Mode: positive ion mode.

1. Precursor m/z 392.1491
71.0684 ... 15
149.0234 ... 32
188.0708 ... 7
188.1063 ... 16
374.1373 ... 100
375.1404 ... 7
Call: Ion formula probably C23H22NO5+. Estimated probability 0.73. It comes off at 763 s.
Annotated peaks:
  149.0234 C8H5O3+
  188.0708 C11H10NO2+
  188.1063 C12H14NO+
  374.1373 C23H20NO4+ loss of H2O

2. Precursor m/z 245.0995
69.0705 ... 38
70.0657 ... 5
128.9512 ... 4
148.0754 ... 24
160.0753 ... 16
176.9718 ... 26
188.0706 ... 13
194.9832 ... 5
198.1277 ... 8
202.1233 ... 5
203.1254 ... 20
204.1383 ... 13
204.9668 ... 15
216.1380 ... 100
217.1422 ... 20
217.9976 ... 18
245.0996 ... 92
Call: Unassigned. It comes off at 758 s.

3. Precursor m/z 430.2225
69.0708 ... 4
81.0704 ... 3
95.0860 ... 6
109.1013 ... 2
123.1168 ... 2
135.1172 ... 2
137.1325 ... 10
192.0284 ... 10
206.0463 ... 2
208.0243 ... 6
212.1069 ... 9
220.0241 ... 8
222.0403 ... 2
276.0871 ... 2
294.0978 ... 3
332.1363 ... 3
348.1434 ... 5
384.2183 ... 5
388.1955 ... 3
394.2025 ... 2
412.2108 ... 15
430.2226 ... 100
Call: Level 4: C24H31NO6 | [M+H]+. It comes off at 740 s.
Annotated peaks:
  69.0708 C5H9+
  81.0704 C6H9+
  95.0860 C7H11+
  109.1013 C8H13+
  123.1168 C9H15+
  135.1172 C10H15+
  137.1325 C10H17+
  192.0284 C9H6NO4+
  208.0243 C9H6NO5+
  212.1069 C14H14NO+
  220.0241 C10H6NO5+
  222.0403 C10H8NO5+
  276.0871 C14H14NO5+
  294.0978 C14H16NO6+
  348.1434 C18H22NO6+ loss of C6H10
  384.2183 C23H30NO4+ loss of CH2O2
  394.2025 C24H28NO4+ loss of 2 H2O
  412.2108 C24H30NO5+ loss of H2O
  430.2226 precursor

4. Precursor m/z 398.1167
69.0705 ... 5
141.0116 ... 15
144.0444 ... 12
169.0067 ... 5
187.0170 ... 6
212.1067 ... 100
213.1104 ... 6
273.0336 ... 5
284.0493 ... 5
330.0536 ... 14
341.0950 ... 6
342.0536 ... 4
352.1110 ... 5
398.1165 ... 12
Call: Likely formula C20H19N3O4S ([M+H]+, ion C20H20N3O4S+). Estimated probability 0.76. It comes off at 744 s.
Annotated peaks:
  69.0705 C5H9+
  141.0116 C5H5N2OS+
  144.0444 C9H6NO+
  169.0067 C6H5N2O2S+
  273.0336 C13H9N2O3S+
  284.0493 C14H10N3O2S+
  330.0536 C15H12N3O4S+ loss of C5H8
  341.0950 C18H17N2O3S+ loss of C2H3NO
  342.0536 C16H12N3O4S+ loss of C4H8
  352.1110 C19H18N3O2S+ loss of CH2O2
  398.1165 precursor

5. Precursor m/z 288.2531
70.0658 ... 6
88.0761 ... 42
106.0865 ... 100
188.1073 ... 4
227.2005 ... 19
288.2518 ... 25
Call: Level 2: Lauryl diethanolamide | C16H33NO3 | [M+H]+ | C(O)CN(CCO)C(=O)CCCCCCCCCCC The spectrum does not place double bonds or branches. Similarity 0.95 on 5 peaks. It comes off at 760 s.
Annotated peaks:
  70.0658 C4H8N+
  88.0761 C4H10NO+
  106.0865 C4H12NO2+
  227.2005 C14H27O2+ loss of C2H7NO
  288.2518 precursor

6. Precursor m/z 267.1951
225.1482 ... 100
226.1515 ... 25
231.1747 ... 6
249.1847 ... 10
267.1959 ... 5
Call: Ion formula C16H27O3+; adduct and structure open. Estimated probability 0.97. It comes off at 751 s.
Annotated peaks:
  225.1482 C13H21O3+ loss of C3H6
  231.1747 C16H23O+ loss of 2 H2O
  249.1847 C16H25O2+ loss of H2O
  267.1959 precursor

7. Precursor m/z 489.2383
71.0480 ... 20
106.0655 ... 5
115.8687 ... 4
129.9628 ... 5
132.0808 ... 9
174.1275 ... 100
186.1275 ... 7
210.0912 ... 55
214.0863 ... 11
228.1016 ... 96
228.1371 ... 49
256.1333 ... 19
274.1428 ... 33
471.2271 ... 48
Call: Ion formula C29H33N2O5+; adduct and structure open. Estimated probability 0.97. It comes off at 767 s.
Annotated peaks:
  106.0655 C7H8N+
  132.0808 C9H10N+
  174.1275 C12H16N+
  186.1275 C13H16N+
  210.0912 C14H12NO+
  214.0863 C13H12NO2+
  228.1016 C14H14NO2+
  228.1371 C15H18NO+
  256.1333 C16H18NO2+
  274.1428 C16H20NO3+
  471.2271 C29H31N2O4+ loss of H2O

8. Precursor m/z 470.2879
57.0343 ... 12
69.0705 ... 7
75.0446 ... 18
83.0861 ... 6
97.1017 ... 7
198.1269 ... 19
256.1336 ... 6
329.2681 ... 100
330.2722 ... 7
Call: Likely formula C21H44NO8P ([M+H]+, ion C21H45NO8P+). Estimated probability 0.92. It comes off at 752 s.
Annotated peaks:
  57.0343 C3H5O+
  69.0705 C5H9+
  75.0446 C3H7O2+
  83.0861 C6H11+
  97.1017 C7H13+
  198.1269 C14H16N+
  256.1336 C16H18NO2+
  329.2681 C19H37O4+

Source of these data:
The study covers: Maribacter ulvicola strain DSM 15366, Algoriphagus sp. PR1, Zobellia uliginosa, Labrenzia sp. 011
Study design: Marine bacteria were cultured in marine broth and extracted by solid-phase extraction with stepwise methanol elution (20, 50, 100%). The data are for metabolite profiling of the extracts, with no defined comparison.
Sample: medium: marine broth; extract: SPE with methanol steps (20, 50, 100%)
Title: SPE extracts of four marine bacteria cultured in marine broth
Accession: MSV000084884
